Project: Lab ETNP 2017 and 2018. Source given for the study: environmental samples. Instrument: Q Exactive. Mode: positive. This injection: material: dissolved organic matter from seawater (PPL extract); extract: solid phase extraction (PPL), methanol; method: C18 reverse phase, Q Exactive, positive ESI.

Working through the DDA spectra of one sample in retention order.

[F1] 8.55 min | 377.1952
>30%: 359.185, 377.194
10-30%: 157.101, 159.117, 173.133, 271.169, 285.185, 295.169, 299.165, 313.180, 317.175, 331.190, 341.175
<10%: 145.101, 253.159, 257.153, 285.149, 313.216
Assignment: The ion is C21H29O6+.
Fragment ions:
145.101: C11H13+
157.101: C12H13+
159.117: C12H15+
173.133: C13H17+
253.159: C18H21O+
257.153: C17H21O2+
271.169: C18H23O2+
285.149: C18H21O3+ (C3H8O3 lost)
285.185: C19H25O2+ (C2H4O4 lost)
295.169: C20H23O2+ (CH6O4 lost)
299.165: C19H23O3+ (C2H6O3 lost)
313.180: C20H25O3+ (CH2O2 + H2O lost)
317.175: C19H25O4+ (C2H4O2 lost)
331.190: C20H27O4+ (CH2O2 lost)
341.175: C21H25O4+ (2 H2O lost)
359.185: C21H27O5+ (H2O lost)
377.194: C21H29O6+ precursor

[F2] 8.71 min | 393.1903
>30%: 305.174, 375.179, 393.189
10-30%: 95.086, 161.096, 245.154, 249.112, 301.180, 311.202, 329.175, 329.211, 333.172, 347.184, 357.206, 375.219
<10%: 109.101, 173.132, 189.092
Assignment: The ion is C21H29O7+.
Fragment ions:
95.086: C7H11+
109.101: C8H13+
161.096: C11H13O+
173.132: C13H17+
189.092: C12H13O2+
245.154: C16H21O2+
249.112: C14H17O4+
301.180: C19H25O3+ (C2H4O4 lost)
305.174: C18H25O4+ (C3H4O3 lost)
329.175: C20H25O4+ (CH2O2 + H2O lost)
393.189: C21H29O7+ precursor

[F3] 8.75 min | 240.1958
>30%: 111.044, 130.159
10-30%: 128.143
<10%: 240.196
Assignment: Ion C14H26NO2+, likely [M+H]+ of C14H25NO2; structure open.
Candidates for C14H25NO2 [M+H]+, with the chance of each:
[5-[(octylamino)methyl]furan-2-yl]methanol, CCCCCCCCNCc1ccc(CO)o1, p=0.45
[5-[(dibutylamino)methyl]furan-2-yl]methanol, CCCCN(CCCC)Cc1ccc(CO)o1, p=0.24
[5-[[bis(2-methylpropyl)amino]methyl]furan-2-yl]methanol, CC(C)CN(Cc1ccc(CO)o1)CC(C)C, p=0.04
something else, p=0.27
Fragment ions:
111.044: C6H7O2+
128.143: C8H18N+
130.159: C8H20N+
240.196: C14H26NO2+ precursor

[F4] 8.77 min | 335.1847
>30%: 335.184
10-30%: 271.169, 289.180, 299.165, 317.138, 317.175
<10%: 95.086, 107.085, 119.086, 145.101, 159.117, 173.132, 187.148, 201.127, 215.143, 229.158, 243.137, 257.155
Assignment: The ion is C19H27O5+.
Fragment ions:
95.086: C7H11+
107.085: C8H11+
119.086: C9H11+
145.101: C11H13+
159.117: C12H15+
173.132: C13H17+
187.148: C14H19+
201.127: C14H17O+
215.143: C15H19O+
229.158: C16H21O+
243.137: C16H19O2+ (C3H8O3 lost)
257.155: C17H21O2+ (C2H6O3 lost)
271.169: C18H23O2+ (CH2O2 + H2O lost)
289.180: C18H25O3+ (CH2O2 lost)
299.165: C19H23O3+ (2 H2O lost)
317.175: C19H25O4+ (H2O lost)
335.184: C19H27O5+ precursor

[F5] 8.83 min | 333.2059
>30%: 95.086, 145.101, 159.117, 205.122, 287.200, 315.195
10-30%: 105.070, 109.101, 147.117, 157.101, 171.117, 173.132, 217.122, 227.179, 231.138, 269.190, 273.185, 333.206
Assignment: The ion is C20H29O4+.
Fragment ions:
95.086: C7H11+
105.070: C8H9+
109.101: C8H13+
145.101: C11H13+
147.117: C11H15+
157.101: C12H13+
159.117: C12H15+
171.117: C13H15+
173.132: C13H17+
205.122: C13H17O2+
217.122: C14H17O2+
227.179: C17H23+
231.138: C15H19O2+
269.190: C19H25O+ (CH2O2 + H2O lost)
273.185: C18H25O2+ (C2H4O2 lost)
287.200: C19H27O2+ (CH2O2 lost)
315.195: C20H27O3+ (H2O lost)
333.206: C20H29O4+ precursor

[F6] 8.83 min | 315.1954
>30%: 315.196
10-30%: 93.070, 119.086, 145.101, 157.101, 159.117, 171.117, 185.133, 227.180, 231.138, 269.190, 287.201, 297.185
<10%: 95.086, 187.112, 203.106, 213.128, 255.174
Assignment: The ion is C20H27O3+.
Fragment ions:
93.070: C7H9+
95.086: C7H11+
119.086: C9H11+
145.101: C11H13+
157.101: C12H13+
159.117: C12H15+
171.117: C13H15+
185.133: C14H17+
187.112: C13H15O+
203.106: C13H15O2+
213.128: C15H17O+
227.180: C17H23+ (C3H4O3 lost)
231.138: C15H19O2+ (C5H8O lost)
255.174: C18H23O+ (C2H4O2 lost)
269.190: C19H25O+ (CH2O2 lost)
287.201: C19H27O2+ (CO lost)
297.185: C20H25O2+ (H2O lost)
315.196: C20H27O3+ precursor

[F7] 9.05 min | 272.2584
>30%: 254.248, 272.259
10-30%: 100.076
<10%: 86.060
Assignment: Ion C16H34NO2+, likely [M+H]+ of C16H33NO2; structure open.
Candidates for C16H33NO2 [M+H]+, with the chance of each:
CCCCCCCCCCCCN1CCOC(O)C1 (in silico), p=0.11
something else, p=0.89
Fragment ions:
86.060: C4H8NO+
100.076: C5H10NO+
254.248: C16H32NO+ (H2O lost)
272.259: C16H34NO2+ precursor

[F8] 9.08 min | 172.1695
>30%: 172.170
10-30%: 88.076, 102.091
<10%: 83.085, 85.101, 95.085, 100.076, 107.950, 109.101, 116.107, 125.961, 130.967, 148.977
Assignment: Ion C10H22NO+, likely [M+H]+ of C10H21NO; structure open.
Candidates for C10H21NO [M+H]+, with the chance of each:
Decanamide, CCCCCCCCCC(N)=O, p=0.12
N,N-Dimethyloctanamide, CCCCCCCC(=O)N(C)C, p=0.07
something else, p=0.81
Fragment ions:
85.101: C6H13+ (C4H9NO lost)
88.076: C4H10NO+ (C6H12 lost)
102.091: C5H12NO+ (C5H10 lost)
109.101: C8H13+ (C2H9NO lost)
116.107: C6H14NO+ (C4H8 lost)
172.170: C10H22NO+ precursor

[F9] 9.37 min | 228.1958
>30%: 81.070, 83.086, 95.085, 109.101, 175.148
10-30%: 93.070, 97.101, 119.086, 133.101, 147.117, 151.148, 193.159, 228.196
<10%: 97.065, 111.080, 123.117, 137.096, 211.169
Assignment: The ion is C13H26NO2+. Likely class: Fatty Acyls.
Fragment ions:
81.070: C6H9+
83.086: C6H11+
93.070: C7H9+
95.085: C7H11+
97.065: C6H9O+
97.101: C7H13+
109.101: C8H13+
111.080: C7H11O+
119.086: C9H11+
123.117: C9H15+
133.101: C10H13+ (C3H13NO2 lost)
147.117: C11H15+ (C2H11NO2 lost)
151.148: C11H19+ (C2H7NO2 lost)
175.148: C13H19+ (2 H2O + NH3 lost)
193.159: C13H21O+ (H2O + NH3 lost)
211.169: C13H23O2+ (NH3 lost)
228.196: C13H26NO2+ precursor

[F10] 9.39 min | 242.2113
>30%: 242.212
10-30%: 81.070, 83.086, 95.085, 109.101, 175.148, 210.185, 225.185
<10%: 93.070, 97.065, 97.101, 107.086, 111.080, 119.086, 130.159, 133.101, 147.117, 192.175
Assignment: The ion is C14H28NO2+.
Fragment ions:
81.070: C6H9+
83.086: C6H11+
93.070: C7H9+
95.085: C7H11+
97.065: C6H9O+
97.101: C7H13+
107.086: C8H11+
109.101: C8H13+
111.080: C7H11O+
119.086: C9H11+
130.159: C8H20N+
133.101: C10H13+
147.117: C11H15+ (C3H13NO2 lost)
175.148: C13H19+ (CH9NO2 lost)
192.175: C13H22N+ (CH6O2 lost)
210.185: C13H24NO+ (CH4O lost)
225.185: C14H25O2+ (NH3 lost)
242.212: C14H28NO2+ precursor

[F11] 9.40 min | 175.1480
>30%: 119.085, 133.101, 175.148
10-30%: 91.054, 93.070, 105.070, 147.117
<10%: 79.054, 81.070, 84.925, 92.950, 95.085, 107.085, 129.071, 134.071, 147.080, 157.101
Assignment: The ion is C13H19+. May be an in-source fragment.
Fragment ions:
79.054: C6H7+ (C7H12 lost)
81.070: C6H9+ (C7H10 lost)
91.054: C7H7+ (C6H12 lost)
93.070: C7H9+ (C6H10 lost)
95.085: C7H11+ (C6H8 lost)
105.070: C8H9+ (C5H10 lost)
107.085: C8H11+ (C5H8 lost)
119.085: C9H11+ (C4H8 lost)
133.101: C10H13+ (C3H6 lost)
147.117: C11H15+ (C2H4 lost)
175.148: C13H19+ precursor

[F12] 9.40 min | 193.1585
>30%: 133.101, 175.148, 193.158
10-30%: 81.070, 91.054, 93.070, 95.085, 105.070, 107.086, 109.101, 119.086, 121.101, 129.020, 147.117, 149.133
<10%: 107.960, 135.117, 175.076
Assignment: The ion is C13H21O+. May be an in-source fragment.
Fragment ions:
81.070: C6H9+
91.054: C7H7+
93.070: C7H9+
95.085: C7H11+ (C6H10O lost)
105.070: C8H9+ (C5H12O lost)
107.086: C8H11+ (C5H10O lost)
109.101: C8H13+ (C5H8O lost)
119.086: C9H11+ (C4H10O lost)
121.101: C9H13+ (C4H8O lost)
133.101: C10H13+ (C3H8O lost)
135.117: C10H15+ (C3H6O lost)
147.117: C11H15+ (C2H6O lost)
149.133: C11H17+ (C2H4O lost)
175.148: C13H19+ (H2O lost)
193.158: C13H21O+ precursor

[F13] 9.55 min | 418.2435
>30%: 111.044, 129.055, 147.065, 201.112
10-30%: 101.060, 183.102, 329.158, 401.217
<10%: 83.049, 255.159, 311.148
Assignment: [M+NH4]+ of C20H32O8. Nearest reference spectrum (AA-BD)2 cylic, C1CCC(=O)OCCCCOC(=O)CCCCC(=O)OCCCCOC(=O)C1; the fit is partial, so an isomer is as likely.
Fragment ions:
83.049: C5H7O+
101.060: C5H9O2+
111.044: C6H7O2+
129.055: C6H9O3+
147.065: C6H11O4+
183.102: C10H15O3+
201.112: C10H17O4+
255.159: C14H23O4+
401.217: C20H33O8+ (NH3 lost)

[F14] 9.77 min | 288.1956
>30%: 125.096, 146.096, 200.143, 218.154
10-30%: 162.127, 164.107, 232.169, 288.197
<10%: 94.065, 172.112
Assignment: The ion is C18H26NO2+.
Fragment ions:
94.065: C6H8N+
125.096: C8H13O+
146.096: C10H12N+
162.127: C11H16N+
164.107: C10H14NO+
172.112: C12H14N+
200.143: C14H18N+ (C4H8O2 lost)
218.154: C14H20NO+ (C4H6O lost)
232.169: C15H22NO+ (C3H4O lost)
288.197: C18H26NO2+ precursor

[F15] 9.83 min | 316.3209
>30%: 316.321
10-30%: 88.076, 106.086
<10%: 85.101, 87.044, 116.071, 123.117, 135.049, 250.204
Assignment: The ion is C19H42NO2+.
Fragment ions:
85.101: C6H13+
87.044: C4H7O2+
123.117: C9H15+
316.321: C19H42NO2+ precursor

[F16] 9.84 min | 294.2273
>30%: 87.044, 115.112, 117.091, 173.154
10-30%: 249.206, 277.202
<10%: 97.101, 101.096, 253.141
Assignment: Ion C14H32NO5+, likely [M+NH4]+ of C14H28O5; structure open.
Candidates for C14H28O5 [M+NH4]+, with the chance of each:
2-[2-(2-butoxypropoxy)propoxy]propyl formate, CCCCOC(C)COC(C)COC(C)COC=O, p=0.09
CCCCOCC(C)OCC(C)OCC(C)OC=O (in silico), p=0.07
CCCCOCCCOCCCOCCCOC=O (in silico), p=0.03
2-[2-(2-butan-2-yloxypropoxy)propoxy]propyl formate, CCC(C)OC(C)COC(C)COC(C)COC=O, p=0.03
something else, p=0.78
Fragment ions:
87.044: C4H7O2+
97.101: C7H13+
101.096: C6H13O+
115.112: C7H15O+
117.091: C6H13O2+
173.154: C10H21O2+
249.206: C13H29O4+ (CH3NO lost)
277.202: C14H29O5+ (NH3 lost)

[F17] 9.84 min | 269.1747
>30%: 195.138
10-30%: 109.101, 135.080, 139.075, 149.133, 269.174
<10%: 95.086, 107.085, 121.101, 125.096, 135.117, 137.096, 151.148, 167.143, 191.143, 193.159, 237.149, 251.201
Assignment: Ion C15H25O4+, likely [M+H]+ of C15H24O4; structure open.
Fragment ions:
95.086: C7H11+
107.085: C8H11+
109.101: C8H13+
121.101: C9H13+
125.096: C8H13O+
135.080: C9H11O+
135.117: C10H15+
137.096: C9H13O+
139.075: C8H11O2+
149.133: C11H17+
151.148: C11H19+
167.143: C11H19O+
191.143: C13H19O+ (C2H6O3 lost)
193.159: C13H21O+ (C2H4O3 lost)
195.138: C12H19O2+ (C3H6O2 lost)
237.149: C14H21O3+ (CH4O lost)
269.174: C15H25O4+ precursor

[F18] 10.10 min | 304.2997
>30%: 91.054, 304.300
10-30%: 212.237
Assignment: The ion is C21H38N+. Likely class: Benzene and substituted derivatives.
Fragment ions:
91.054: C7H7+
212.237: C14H30N+ (C7H8 lost)
304.300: C21H38N+ precursor

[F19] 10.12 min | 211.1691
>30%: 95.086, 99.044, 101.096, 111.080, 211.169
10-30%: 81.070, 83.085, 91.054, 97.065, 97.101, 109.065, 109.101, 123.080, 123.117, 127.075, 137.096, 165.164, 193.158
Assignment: Ion C13H23O2+, likely [M+H]+ of C13H22O2; structure open.
Fragment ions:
81.070: C6H9+
83.085: C6H11+
91.054: C7H7+
95.086: C7H11+
97.065: C6H9O+
97.101: C7H13+
99.044: C5H7O2+
101.096: C6H13O+
109.065: C7H9O+
109.101: C8H13+
111.080: C7H11O+
123.080: C8H11O+ (C5H12O lost)
123.117: C9H15+ (C4H8O2 lost)
127.075: C7H11O2+ (C6H12 lost)
137.096: C9H13O+ (C4H10O lost)
165.164: C12H21+ (CH2O2 lost)
193.158: C13H21O+ (H2O lost)
211.169: C13H23O2+ precursor

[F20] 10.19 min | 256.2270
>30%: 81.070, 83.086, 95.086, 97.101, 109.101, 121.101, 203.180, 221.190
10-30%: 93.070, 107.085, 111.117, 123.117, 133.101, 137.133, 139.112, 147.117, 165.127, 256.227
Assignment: The ion is C15H30NO2+.
Fragment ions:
81.070: C6H9+
83.086: C6H11+
93.070: C7H9+
95.086: C7H11+
97.101: C7H13+
107.085: C8H11+
109.101: C8H13+
111.117: C8H15+
121.101: C9H13+
123.117: C9H15+
133.101: C10H13+
137.133: C10H17+
139.112: C9H15O+
203.180: C15H23+ (2 H2O + NH3 lost)
221.190: C15H25O+ (H2O + NH3 lost)
256.227: C15H30NO2+ precursor

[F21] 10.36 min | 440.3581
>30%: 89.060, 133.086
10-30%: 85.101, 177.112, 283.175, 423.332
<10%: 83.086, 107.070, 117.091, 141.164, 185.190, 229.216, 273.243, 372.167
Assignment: Ion C22H50NO7+, likely [M+NH4]+ of C22H46O7; structure open. Likely class: Organooxygen compounds.
Candidates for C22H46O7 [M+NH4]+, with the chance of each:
CCCCCCCCCCOCCOCCOCCOCCOCCOCCO, p=0.45
CC(C)CCCCCCCOCCOCCOCCOCCOCCOCCO, p=0.06
something else, p=0.49
Fragment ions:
85.101: C6H13+
89.060: C4H9O2+
107.070: C4H11O3+
133.086: C6H13O3+
177.112: C8H17O4+
185.190: C12H25O+
229.216: C14H29O2+
283.175: C12H27O7+
423.332: C22H47O7+ (NH3 lost)

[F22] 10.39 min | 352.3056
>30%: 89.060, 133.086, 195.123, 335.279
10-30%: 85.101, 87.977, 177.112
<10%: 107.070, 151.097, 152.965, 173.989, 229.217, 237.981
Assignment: Ion C18H42NO5+, likely [M+NH4]+ of C18H38O5; structure open. Likely class: Organooxygen compounds.
Candidates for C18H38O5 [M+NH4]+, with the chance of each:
2-[2-[2-(2-decoxyethoxy)ethoxy]ethoxy]ethanol, CCCCCCCCCCOCCOCCOCCOCCO, p=0.37
2-[2-[2-[2-(8-methylnonoxy)ethoxy]ethoxy]ethoxy]ethanol, CC(C)CCCCCCCOCCOCCOCCOCCO, p=0.05
something else, p=0.58
Fragment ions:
85.101: C6H13+
107.070: C4H11O3+
151.097: C6H15O4+
195.123: C8H19O5+
335.279: C18H39O5+ (NH3 lost)

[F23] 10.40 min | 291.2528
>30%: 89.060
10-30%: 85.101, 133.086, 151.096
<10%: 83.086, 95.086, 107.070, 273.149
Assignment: The ion is C16H35O4+. Likely class: Organooxygen compounds.
Fragment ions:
85.101: C6H13+
95.086: C7H11+
107.070: C4H11O3+
151.096: C6H15O4+

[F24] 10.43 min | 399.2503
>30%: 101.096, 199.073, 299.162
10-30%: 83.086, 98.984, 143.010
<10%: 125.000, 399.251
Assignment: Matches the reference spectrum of Tri(butoxyethyl)phosphate. Formula C18H39O7P, ion [M+H]+, structure CCCCOCCOP(=O)(OCCOCCCC)OCCOCCCC. (Organic acids and derivatives > Organic phosphoric acids and derivatives).
Fragment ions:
83.086: C6H11+
98.984: H4O4P+
101.096: C6H13O+ (piece *CCOCCCC)
125.000: C2H6O4P+
143.010: C2H8O5P+
199.073: C6H16O5P+
299.162: C12H28O6P+ (piece *OP(=O)(OCCOCCCC)OCCOCCCC)
399.251: C18H40O7P+ precursor

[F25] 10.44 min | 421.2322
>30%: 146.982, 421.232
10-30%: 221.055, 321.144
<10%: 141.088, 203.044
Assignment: Ion C18H39NaO7P+, likely [M+Na]+ of C18H39O7P; structure open. Likely class: Organic phosphoric acids and derivatives.
Candidates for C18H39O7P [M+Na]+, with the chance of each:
Tri(butoxyethyl)phosphate, CCCCOCCOP(=O)(OCCOCCCC)OCCOCCCC, p=0.17
something else, p=0.83
Fragment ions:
141.088: C6H14NaO2+
146.982: C2H5NaO4P+
203.044: C6H13NaO4P+
221.055: C6H15NaO5P+
321.144: C12H27NaO6P+
421.232: C18H39NaO7P+ precursor

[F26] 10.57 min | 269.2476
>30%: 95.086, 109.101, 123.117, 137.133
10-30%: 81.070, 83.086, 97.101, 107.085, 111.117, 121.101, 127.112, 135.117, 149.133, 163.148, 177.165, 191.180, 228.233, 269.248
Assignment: Ion C17H33O2+, likely [M+H]+ of C17H32O2; structure open.
Fragment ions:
81.070: C6H9+
83.086: C6H11+
95.086: C7H11+
97.101: C7H13+
107.085: C8H11+
109.101: C8H13+
111.117: C8H15+
121.101: C9H13+
123.117: C9H15+
127.112: C8H15O+
135.117: C10H15+
137.133: C10H17+
191.180: C14H23+ (C3H10O2 lost)
269.248: C17H33O2+ precursor

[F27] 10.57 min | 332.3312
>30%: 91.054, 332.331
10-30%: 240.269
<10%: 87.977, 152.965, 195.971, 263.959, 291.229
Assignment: Benzyl-dimethyl-tetradecylammonium, CCCCCCCCCCCCCC[N+](C)(C)Cc1ccccc1 or a close isomer (C23H42N, [M]+). Likely class: Benzene and substituted derivatives.
Candidates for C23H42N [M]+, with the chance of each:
Benzyl-dimethyl-tetradecylammonium, CCCCCCCCCCCCCC[N+](C)(C)Cc1ccccc1, p=0.99
something else, p=0.01
Fragment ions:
91.054: C7H7+
240.269: C16H34N+ (C7H8 lost)
332.331: C23H42N+ precursor

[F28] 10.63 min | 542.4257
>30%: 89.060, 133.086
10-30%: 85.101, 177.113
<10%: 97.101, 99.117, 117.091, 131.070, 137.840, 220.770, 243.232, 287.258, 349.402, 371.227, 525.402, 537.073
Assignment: Level 3: related to the [M+NH4]+ ion of Polidocanol, CCCCCCCCCCCCOCCOCCOCCOCCOCCOCCOCCOCCOCCO, with -C3H6O (-58.0419 Da). That gives C27H56O9 ([M+NH4]+). The link is tentative.
Fragment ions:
85.101: C6H13+
89.060: C4H9O2+
97.101: C7H13+
99.117: C7H15+
117.091: C6H13O2+
131.070: C6H11O3+
133.086: C6H13O3+
177.113: C8H17O4+
243.232: C15H31O2+
371.227: C16H35O9+

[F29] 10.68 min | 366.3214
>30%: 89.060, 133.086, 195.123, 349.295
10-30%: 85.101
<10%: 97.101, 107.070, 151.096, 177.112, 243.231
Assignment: Ion C19H44NO5+, likely [M+NH4]+ of C19H40O5; structure open. Likely class: Organooxygen compounds.
Candidates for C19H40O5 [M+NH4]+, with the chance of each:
2-[2-[2-(2-undecoxyethoxy)ethoxy]ethoxy]ethanol, CCCCCCCCCCCOCCOCCOCCOCCO, p=0.49
something else, p=0.51
Fragment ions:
85.101: C6H13+
107.070: C4H11O3+
151.096: C6H15O4+
195.123: C8H19O5+
349.295: C19H41O5+ (NH3 lost)
